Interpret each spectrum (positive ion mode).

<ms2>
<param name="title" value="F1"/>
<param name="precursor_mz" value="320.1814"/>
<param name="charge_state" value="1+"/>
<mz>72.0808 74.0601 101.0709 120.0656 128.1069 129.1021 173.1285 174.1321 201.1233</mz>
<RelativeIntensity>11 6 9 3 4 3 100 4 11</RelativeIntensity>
<annotation>"C4H10N+" "C3H8NO+" "C4H9N2O+" "" "" "" "C8H17N2O2+" "" "C9H17N2O3+"</annotation>
</ms2>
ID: C13H26N3O6+; most likely C13H25N3O6 as [M+H]+. No structure assigned. Likely class: Polypeptides. Retention 1.0 min.
Candidates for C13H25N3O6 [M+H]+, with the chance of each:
- Thr-Val-Thr, CC(C)C(NC(=O)C(N)C(C)O)C(=O)NC(C(=O)O)C(C)O (0.46)
- not listed (0.54)

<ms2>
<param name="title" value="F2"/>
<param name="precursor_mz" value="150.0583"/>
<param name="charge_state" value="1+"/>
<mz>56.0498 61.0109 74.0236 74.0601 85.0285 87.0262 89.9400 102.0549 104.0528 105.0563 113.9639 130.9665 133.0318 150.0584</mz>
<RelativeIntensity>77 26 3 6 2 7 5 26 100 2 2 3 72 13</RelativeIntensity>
<annotation>"C3H6N+ (C2H6O2S lost)" "C2H5S+ (C3H7NO2 lost)" "C2H4NO2+ (C3H8S lost)" "C3H8NO+ (C2H4OS lost)" "C4H5O2+ (CH7NS lost)" "C4H7S+ (CH5NO2 lost)" "" "C4H8NO2+ (CH4S lost)" "C4H10NS+ (CH2O2 lost)" "" "" "" "C5H9O2S+ (NH3 lost)" "C5H12NO2S+ precursor"</annotation>
</ms2>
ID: [M+H]+ of Methionine (C5H11NO2S); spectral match. CSCCC(N)C(=O)O. Retention 1.0 min.

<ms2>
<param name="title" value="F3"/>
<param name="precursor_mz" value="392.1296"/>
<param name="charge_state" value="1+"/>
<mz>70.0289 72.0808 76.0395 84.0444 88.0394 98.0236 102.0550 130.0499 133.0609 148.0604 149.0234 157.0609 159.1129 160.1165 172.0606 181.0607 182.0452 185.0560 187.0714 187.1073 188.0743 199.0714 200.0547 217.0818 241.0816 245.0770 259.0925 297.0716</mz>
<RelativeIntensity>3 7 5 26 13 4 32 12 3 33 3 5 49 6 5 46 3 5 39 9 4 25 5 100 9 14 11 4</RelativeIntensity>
<annotation>"" "C4H10N+" "C2H6NO2+" "C4H6NO+" "C3H6NO2+" "" "C4H8NO2+" "C5H8NO3+" "" "C5H10NO4+" "" "C6H9N2O3+" "C7H15N2O2+" "" "C7H10NO4+" "C8H9N2O3+" "" "C7H9N2O4+" "C7H11N2O4+" "C8H15N2O3+" "" "C8H11N2O4+" "C8H10NO5+" "C8H13N2O5+" "C10H13N2O5+" "C9H13N2O6+" "C10H15N2O6+" ""</annotation>
</ms2>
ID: C14H22N3O10+; most likely C14H21N3O10 as [M+H]+. No structure assigned. Likely class: Polypeptides. Retention 1.0 min.
Candidates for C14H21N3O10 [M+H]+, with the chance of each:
- Asp-Glu-Glu, NC(CC(=O)O)C(=O)NC(CCC(=O)O)C(=O)NC(CCC(=O)O)C(=O)O (0.49)
- not listed (0.51)

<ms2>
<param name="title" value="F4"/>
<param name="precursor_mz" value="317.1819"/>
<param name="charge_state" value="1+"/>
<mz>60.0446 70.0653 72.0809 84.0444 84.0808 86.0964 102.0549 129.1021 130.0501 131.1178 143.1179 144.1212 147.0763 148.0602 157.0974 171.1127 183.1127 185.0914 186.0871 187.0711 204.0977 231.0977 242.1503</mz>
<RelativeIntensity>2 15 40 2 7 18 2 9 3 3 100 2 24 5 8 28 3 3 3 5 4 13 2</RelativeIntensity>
<annotation>"" "C4H8N+" "C4H10N+" "" "C5H10N+" "C5H12N+" "" "C6H13N2O+" "" "" "C7H15N2O+" "" "C5H11N2O3+" "C5H10NO4+" "C7H13N2O2+" "C8H15N2O2+" "" "" "" "C7H11N2O4+" "C7H14N3O4+" "C9H15N2O5+ (C4H10N2 lost)" ""</annotation>
</ms2>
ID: C13H25N4O5+; most likely C13H24N4O5 as [M+H]+. No structure assigned. Retention 1.1 min.

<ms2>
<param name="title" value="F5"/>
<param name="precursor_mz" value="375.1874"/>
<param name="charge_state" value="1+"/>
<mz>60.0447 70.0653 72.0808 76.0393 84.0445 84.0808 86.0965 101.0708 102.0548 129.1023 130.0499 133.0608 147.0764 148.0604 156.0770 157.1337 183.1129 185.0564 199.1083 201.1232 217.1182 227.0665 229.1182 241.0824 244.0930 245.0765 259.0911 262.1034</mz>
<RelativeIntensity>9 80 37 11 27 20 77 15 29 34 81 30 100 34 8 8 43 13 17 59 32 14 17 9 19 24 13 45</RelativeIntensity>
<annotation>"C2H6NO+" "C4H8N+" "C4H10N+" "C2H6NO2+" "C4H6NO+" "C5H10N+" "C5H12N+" "C4H9N2O+" "C4H8NO2+" "C6H13N2O+" "C5H8NO3+" "C4H9N2O3+" "C5H11N2O3+" "C5H10NO4+" "C6H10N3O2+" "C8H17N2O+" "C9H15N2O2+" "C7H9N2O4+" "C9H15N2O3+" "C9H17N2O3+" "C9H17N2O4+" "C9H11N2O5+" "C10H17N2O4+" "C10H13N2O5+" "C9H14N3O5+" "C9H13N2O6+" "" "C9H16N3O6+"</annotation>
</ms2>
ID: C15H27N4O7+; most likely C15H26N4O7 as [M+H]+. No structure assigned. Retention 1.1 min.

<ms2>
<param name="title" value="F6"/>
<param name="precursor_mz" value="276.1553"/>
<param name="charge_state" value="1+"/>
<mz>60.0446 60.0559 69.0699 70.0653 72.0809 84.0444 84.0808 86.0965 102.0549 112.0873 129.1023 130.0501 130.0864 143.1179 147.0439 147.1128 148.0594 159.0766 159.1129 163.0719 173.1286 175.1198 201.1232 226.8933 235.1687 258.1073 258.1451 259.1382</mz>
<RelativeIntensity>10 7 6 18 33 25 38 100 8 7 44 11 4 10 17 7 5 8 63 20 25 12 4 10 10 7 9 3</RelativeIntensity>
<annotation>"C2H6NO+" "" "C5H9+" "C4H8N+" "C4H10N+" "C4H6NO+" "C5H10N+" "C5H12N+" "C4H8NO2+" "C5H10N3+" "C6H13N2O+" "C5H8NO3+" "" "C7H15N2O+" "C9H7O2+" "C6H15N2O2+" "" "C6H11N2O3+" "C7H15N2O2+" "C5H11N2O4+" "C8H17N2O2+" "" "C9H17N2O3+ (C2H5NO2 lost)" "" "" "" "C11H20N3O4+ (H2O lost)" ""</annotation>
</ms2>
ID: C11H22N3O5+; most likely C11H21N3O5 as [M+H]+. No structure assigned. Likely class: Polypeptides. Retention 1.1 min.

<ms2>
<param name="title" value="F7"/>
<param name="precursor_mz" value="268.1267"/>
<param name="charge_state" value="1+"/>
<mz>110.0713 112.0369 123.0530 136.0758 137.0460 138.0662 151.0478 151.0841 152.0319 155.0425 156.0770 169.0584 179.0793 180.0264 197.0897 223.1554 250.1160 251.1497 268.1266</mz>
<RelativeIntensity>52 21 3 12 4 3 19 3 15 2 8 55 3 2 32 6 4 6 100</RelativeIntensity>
<annotation>"C5H8N3+" "C3H7NNaO2+" "C4H8N2NaO+" "C8H10NO+" "" "C6H8N3O+" "C5H8N2NaO2+" "C6H12N2NaO+" "C5H7NNaO3+" "" "C6H10N3O2+" "C5H10N2NaO3+ (C5H9NO lost)" "C7H12N2NaO2+ (C3H7NO2 lost)" "C6H7NNaO4+ (C4H12N2 lost)" "C7H14N2NaO3+ (C3H5NO lost)" "" "C10H17N3NaO3+ (H2O lost)" "" "C10H19N3NaO4+ precursor"</annotation>
</ms2>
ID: C10H19N3NaO4+; most likely C10H19N3O4 as [M+Na]+. No structure assigned. Likely class: Carboxylic acids and derivatives. Another ion of the same compound would help confirm this. Retention 1.1 min.

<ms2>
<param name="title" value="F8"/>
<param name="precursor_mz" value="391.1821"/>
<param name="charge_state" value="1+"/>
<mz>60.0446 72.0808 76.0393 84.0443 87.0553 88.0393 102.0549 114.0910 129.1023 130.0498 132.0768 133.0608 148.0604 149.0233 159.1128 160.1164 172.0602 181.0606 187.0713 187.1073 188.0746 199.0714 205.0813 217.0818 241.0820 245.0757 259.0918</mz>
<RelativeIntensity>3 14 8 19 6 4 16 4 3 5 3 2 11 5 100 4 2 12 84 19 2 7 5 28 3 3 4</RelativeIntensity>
<annotation>"" "C4H10N+" "C2H6NO2+" "C4H6NO+" "C3H7N2O+" "C3H6NO2+" "C4H8NO2+" "C6H12NO+" "" "C5H8NO3+" "" "" "C5H10NO4+" "C8H5O3+" "C7H15N2O2+" "" "" "C8H9N2O3+" "C7H11N2O4+" "C8H15N2O3+" "" "C8H11N2O4+" "C7H13N2O5+" "C8H13N2O5+" "" "" ""</annotation>
</ms2>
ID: C15H27N4O8+; most likely C15H26N4O8 as [M+H]+. No structure assigned. Retention 1.1 min.
Candidates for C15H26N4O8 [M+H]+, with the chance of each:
- CC(C)C(NC(=O)C(N)CO)C(=O)NC(CCC(=O)O)C(=O)NCC(=O)O (in silico) (0.18)
- AS-I toxin, CC(C)C(NC(=O)C(N)CO)C(=O)NCC(=O)NC(CCC(=O)O)C(=O)O (0.03)
- not listed (0.79)

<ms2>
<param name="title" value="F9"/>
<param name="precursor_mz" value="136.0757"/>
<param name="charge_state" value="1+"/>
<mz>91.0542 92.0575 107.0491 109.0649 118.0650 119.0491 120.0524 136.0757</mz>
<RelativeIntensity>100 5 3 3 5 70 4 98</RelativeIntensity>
<annotation>"C7H7+ (CH3NO lost)" "" "" "" "C8H8N+ (H2O lost)" "C8H7O+ (NH3 lost)" "" "C8H10NO+ precursor"</annotation>
</ms2>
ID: The ion is C8H10NO+. May be an in-source fragment. Retention 1.1 min.

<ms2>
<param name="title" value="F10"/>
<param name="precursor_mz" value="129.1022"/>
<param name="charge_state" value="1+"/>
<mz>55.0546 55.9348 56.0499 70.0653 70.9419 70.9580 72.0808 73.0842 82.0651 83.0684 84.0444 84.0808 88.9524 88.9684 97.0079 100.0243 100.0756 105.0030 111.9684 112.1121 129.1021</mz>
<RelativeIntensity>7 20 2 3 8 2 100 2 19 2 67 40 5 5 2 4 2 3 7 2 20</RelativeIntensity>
<annotation>"C4H7+ (C2H6N2O lost)" "" "" "" "" "" "C4H10N+ (C2H3NO lost)" "" "C5H8N+ (CH5NO lost)" "" "C4H6NO+ (C2H7N lost)" "C5H10N+ (CH3NO lost)" "" "" "" "" "" "" "" "" "C6H13N2O+ precursor"</annotation>
</ms2>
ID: The ion is C6H13N2O+. Retention 1.1 min.

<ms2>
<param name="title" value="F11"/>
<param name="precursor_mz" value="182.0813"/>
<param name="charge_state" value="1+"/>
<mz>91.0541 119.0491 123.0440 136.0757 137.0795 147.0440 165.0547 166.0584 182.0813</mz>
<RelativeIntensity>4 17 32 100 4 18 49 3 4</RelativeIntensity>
<annotation>"C7H7+ (C2H5NO3 lost)" "C8H7O+ (CH5NO2 lost)" "C7H7O2+ (C2H5NO lost)" "C8H10NO+ (CH2O2 lost)" "" "C9H7O2+ (H2O + NH3 lost)" "C9H9O3+ (NH3 lost)" "" "C9H12NO3+ precursor"</annotation>
</ms2>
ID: [M+H]+ of Tyrosine (C9H11NO3); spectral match. NC(Cc1ccc(O)cc1)C(=O)O. Retention 1.1 min.

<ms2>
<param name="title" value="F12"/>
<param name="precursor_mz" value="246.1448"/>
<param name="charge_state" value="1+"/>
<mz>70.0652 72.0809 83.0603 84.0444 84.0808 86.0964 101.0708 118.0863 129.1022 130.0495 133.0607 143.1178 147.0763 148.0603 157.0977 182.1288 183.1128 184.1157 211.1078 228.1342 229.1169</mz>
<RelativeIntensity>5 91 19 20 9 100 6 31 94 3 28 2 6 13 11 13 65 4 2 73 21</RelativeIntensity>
<annotation>"C4H8N+" "C4H10N+" "C4H7N2+" "C4H6NO+" "C5H10N+" "C5H12N+" "C4H9N2O+" "C5H12NO2+" "C6H13N2O+" "" "C4H9N2O3+" "" "C5H11N2O3+ (C5H9NO lost)" "C5H10NO4+ (C5H10N2 lost)" "C7H13N2O2+ (C3H7NO2 lost)" "C9H16N3O+ (CH2O2 + H2O lost)" "C9H15N2O2+ (CH5NO2 lost)" "" "" "C10H18N3O3+ (H2O lost)" ""</annotation>
</ms2>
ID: C10H20N3O4+; most likely C10H19N3O4 as [M+H]+. No structure assigned. Likely class: Carboxylic acids and derivatives. Retention 1.1 min.

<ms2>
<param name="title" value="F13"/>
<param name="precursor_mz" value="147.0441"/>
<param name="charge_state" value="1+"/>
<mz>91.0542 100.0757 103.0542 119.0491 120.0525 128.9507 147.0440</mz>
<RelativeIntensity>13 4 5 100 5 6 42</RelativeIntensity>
<annotation>"C7H7+ (C2O2 lost)" "" "C8H7+ (CO2 lost)" "C8H7O+ (CO lost)" "" "" "C9H7O2+ precursor"</annotation>
</ms2>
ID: The ion is C9H7O2+. May be an in-source fragment. Retention 1.1 min.

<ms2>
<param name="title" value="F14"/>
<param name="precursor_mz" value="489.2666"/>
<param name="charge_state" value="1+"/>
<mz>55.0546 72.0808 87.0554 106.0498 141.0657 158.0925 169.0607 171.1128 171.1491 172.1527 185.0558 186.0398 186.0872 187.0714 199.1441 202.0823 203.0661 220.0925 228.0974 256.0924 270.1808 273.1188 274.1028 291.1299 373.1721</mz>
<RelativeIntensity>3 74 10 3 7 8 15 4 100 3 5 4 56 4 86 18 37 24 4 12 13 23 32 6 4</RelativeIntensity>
<annotation>"" "C4H10N+" "C3H7N2O+" "" "C6H9N2O2+" "C6H12N3O2+" "C7H9N2O3+" "C8H15N2O2+" "C9H19N2O+" "" "C7H9N2O4+" "" "C7H12N3O3+" "C7H11N2O4+" "C10H19N2O2+" "C7H12N3O4+" "C7H11N2O5+" "C7H14N3O5+" "C9H14N3O4+" "C10H14N3O5+" "C13H24N3O3+" "C10H17N4O5+" "C10H16N3O6+" "C10H19N4O6+" ""</annotation>
</ms2>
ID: C20H37N6O8+; most likely C20H36N6O8 as [M+H]+. No structure assigned. Retention 1.1 min.
Candidates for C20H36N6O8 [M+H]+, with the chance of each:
- CC(NC(=O)C(NC(=O)C(N)C(C)C)C(C)C)C(=O)NC(CC(N)=O)C(=O)NC(CO)C(=O)O (in silico) (0.17)
- not listed (0.83)

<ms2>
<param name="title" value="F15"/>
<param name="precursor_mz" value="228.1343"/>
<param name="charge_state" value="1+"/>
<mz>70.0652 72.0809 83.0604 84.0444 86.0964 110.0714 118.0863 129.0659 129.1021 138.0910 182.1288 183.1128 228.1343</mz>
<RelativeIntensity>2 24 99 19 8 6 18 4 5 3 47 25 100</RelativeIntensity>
<annotation>"C4H8N+" "C4H10N+" "C4H7N2+" "C4H6NO+" "C5H12N+" "" "C5H12NO2+" "C5H9N2O2+ (C5H9NO lost)" "" "C8H12NO+ (C2H6N2O2 lost)" "C9H16N3O+ (CH2O2 lost)" "C9H15N2O2+ (CH3NO lost)" "C10H18N3O3+ precursor"</annotation>
</ms2>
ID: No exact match. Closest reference: Pyroglutamylvaline, CC(C)C(NC(=O)C1CCC(=O)N1)C(=O)O ([M+H]+ 229.1183), shifted by -0.9840 (+HN -O). Likely C10H17N3O3, observed as [M+H]+. The formula is firmer than the structure. May be an in-source fragment of F12. Retention 1.1 min.

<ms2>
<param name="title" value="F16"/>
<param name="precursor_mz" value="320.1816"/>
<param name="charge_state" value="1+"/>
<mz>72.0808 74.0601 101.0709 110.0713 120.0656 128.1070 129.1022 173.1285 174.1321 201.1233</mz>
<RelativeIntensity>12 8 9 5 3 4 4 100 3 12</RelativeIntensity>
<annotation>"C4H10N+" "C3H8NO+" "C4H9N2O+" "C5H8N3+" "" "C7H14NO+" "" "C8H17N2O2+" "" "C9H17N2O3+"</annotation>
</ms2>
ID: C13H26N3O6+; most likely C13H25N3O6 as [M+H]+. No structure assigned. Likely class: Polypeptides. Retention 1.1 min.
Candidates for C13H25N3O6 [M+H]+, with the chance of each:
- Thr-Val-Thr, CC(C)C(NC(=O)C(N)C(C)O)C(=O)NC(C(=O)O)C(C)O (0.46)
- not listed (0.54)

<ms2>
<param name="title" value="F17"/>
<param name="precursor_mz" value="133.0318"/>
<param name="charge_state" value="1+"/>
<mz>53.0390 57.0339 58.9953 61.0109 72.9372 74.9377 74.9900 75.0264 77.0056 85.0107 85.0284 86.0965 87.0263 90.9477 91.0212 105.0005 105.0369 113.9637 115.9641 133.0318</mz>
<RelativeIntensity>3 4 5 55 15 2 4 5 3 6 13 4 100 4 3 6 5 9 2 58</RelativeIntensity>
<annotation>"" "C3H5O+ (C2H4OS lost)" "C2H3S+ (C3H6O2 lost)" "C2H5S+ (C3H4O2 lost)" "" "" "C2H3OS+ (C3H6O lost)" "C3H7S+ (C2H2O2 lost)" "" "C4H5S+ (CH4O2 lost)" "C4H5O2+ (CH4S lost)" "" "C4H7S+ (CH2O2 lost)" "" "" "C3H5O2S+ (C2H4 lost)" "C4H9OS+ (CO lost)" "" "" "C5H9O2S+ precursor"</annotation>
</ms2>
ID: C5H9O2S+; most likely C5H8O2S as [M+H]+. No structure assigned. Retention 1.1 min.
Candidates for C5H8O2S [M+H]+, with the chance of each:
- 3-methylsulfanyloxolan-2-one, CSC1CCOC1=O (0.42)
- not listed (0.58)

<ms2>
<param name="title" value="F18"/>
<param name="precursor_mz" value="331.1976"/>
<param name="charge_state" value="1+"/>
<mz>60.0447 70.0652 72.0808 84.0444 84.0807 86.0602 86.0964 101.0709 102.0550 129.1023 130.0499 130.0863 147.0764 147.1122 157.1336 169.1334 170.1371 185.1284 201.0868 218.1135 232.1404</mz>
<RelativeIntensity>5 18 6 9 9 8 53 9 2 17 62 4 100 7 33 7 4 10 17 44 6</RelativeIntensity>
<annotation>"C2H6NO+" "C4H8N+" "C4H10N+" "C4H6NO+" "C5H10N+" "C4H8NO+" "C5H12N+" "C4H9N2O+" "" "C6H13N2O+" "C5H8NO3+" "" "C5H11N2O3+" "C6H15N2O2+" "C8H17N2O+" "C9H17N2O+" "" "C9H17N2O2+" "C8H13N2O4+" "C8H16N3O4+" ""</annotation>
</ms2>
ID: C14H27N4O5+; most likely C14H26N4O5 as [M+H]+. No structure assigned. Likely class: Polypeptides. Retention 1.1 min.
Candidates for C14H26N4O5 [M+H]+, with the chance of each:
- Ala-Leu-Gln, CC(C)CC(NC(=O)C(C)N)C(=O)NC(CCC(N)=O)C(=O)O (0.25)
- Ala-Ile-Gln, CCC(C)C(NC(=O)C(C)N)C(=O)NC(CCC(N)=O)C(=O)O (0.11)
- not listed (0.64)

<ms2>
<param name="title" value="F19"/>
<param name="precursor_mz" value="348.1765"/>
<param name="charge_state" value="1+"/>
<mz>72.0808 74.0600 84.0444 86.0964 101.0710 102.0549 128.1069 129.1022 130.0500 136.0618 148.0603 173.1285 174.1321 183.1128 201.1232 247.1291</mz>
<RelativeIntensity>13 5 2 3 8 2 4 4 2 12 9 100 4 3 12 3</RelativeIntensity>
<annotation>"C4H10N+" "" "C4H6NO+" "C5H12N+" "" "C4H8NO2+" "" "C6H13N2O+" "C5H8NO3+" "" "C5H10NO4+" "C8H17N2O2+" "" "" "" ""</annotation>
</ms2>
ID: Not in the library, but it fragments like Leu-Glu (CC(C)CC(N)C(=O)NC(CCC(=O)O)C(=O)O) offset by +87.0320 = +C3H5NO2. Ion C14H26N3O7+, neutral C14H25N3O7. The scaffold is a hypothesis. Retention 1.2 min.

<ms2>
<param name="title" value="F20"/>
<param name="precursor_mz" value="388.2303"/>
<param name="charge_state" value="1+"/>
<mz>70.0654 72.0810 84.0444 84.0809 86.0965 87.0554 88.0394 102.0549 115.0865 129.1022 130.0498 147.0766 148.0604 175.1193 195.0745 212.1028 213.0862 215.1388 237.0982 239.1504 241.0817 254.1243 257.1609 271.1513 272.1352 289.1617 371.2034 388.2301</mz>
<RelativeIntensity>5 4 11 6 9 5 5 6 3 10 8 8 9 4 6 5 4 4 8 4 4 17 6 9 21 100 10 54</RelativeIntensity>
<annotation>"C4H8N+" "C4H10N+" "C4H6NO+" "C5H10N+" "C5H12N+" "C3H7N2O+" "C3H6NO2+" "C4H8NO2+" "" "C6H13N2O+" "C5H8NO3+" "C5H11N2O3+" "C5H10NO4+" "" "" "C9H14N3O3+" "C9H13N2O4+" "C10H19N2O3+" "" "" "C10H13N2O5+" "C10H16N5O3+" "C11H21N4O3+" "C10H19N6O3+" "C10H18N5O4+" "C10H21N6O4+ (C5H9NO lost)" "C15H27N6O5+ (NH3 lost)" "C15H30N7O5+ precursor"</annotation>
</ms2>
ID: C15H30N7O5+; most likely C15H29N7O5 as [M+H]+. No structure assigned. Likely class: Polypeptides. Retention 1.2 min.
Candidates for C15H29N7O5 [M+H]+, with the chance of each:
- Asn-Arg-Val, CC(C)C(NC(=O)C(CCCN=C(N)N)NC(=O)C(N)CC(N)=O)C(=O)O (0.47)
- not listed (0.53)

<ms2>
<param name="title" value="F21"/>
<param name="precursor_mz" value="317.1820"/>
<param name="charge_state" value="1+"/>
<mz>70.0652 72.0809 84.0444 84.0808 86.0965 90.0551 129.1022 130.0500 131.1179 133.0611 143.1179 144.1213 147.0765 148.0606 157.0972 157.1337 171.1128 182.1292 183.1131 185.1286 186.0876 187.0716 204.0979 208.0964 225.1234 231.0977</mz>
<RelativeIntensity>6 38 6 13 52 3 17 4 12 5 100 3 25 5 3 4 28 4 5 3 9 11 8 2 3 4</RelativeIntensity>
<annotation>"C4H8N+" "C4H10N+" "C4H6NO+" "C5H10N+" "C5H12N+" "" "C6H13N2O+" "C5H8NO3+" "C6H15N2O+" "C4H9N2O3+" "C7H15N2O+" "" "C5H11N2O3+" "C5H10NO4+" "" "" "C8H15N2O2+" "" "C9H15N2O2+" "" "C7H12N3O3+" "C7H11N2O4+" "C7H14N3O4+" "" "" ""</annotation>
</ms2>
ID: C13H25N4O5+; most likely C13H24N4O5 as [M+H]+. No structure assigned. Retention 1.2 min.

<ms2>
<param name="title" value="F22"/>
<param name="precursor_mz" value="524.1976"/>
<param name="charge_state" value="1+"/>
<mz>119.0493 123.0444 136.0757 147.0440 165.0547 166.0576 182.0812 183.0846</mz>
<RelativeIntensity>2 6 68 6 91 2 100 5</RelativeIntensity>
<annotation>"" "C7H7O2+" "" "C9H7O2+" "C9H9O3+" "" "C9H12NO3+" ""</annotation>
</ms2>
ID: Level 4: C21H34NO14+. Retention 1.2 min.

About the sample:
Organism listed for the study: Mammalia
MS platform: Q Exactive
Study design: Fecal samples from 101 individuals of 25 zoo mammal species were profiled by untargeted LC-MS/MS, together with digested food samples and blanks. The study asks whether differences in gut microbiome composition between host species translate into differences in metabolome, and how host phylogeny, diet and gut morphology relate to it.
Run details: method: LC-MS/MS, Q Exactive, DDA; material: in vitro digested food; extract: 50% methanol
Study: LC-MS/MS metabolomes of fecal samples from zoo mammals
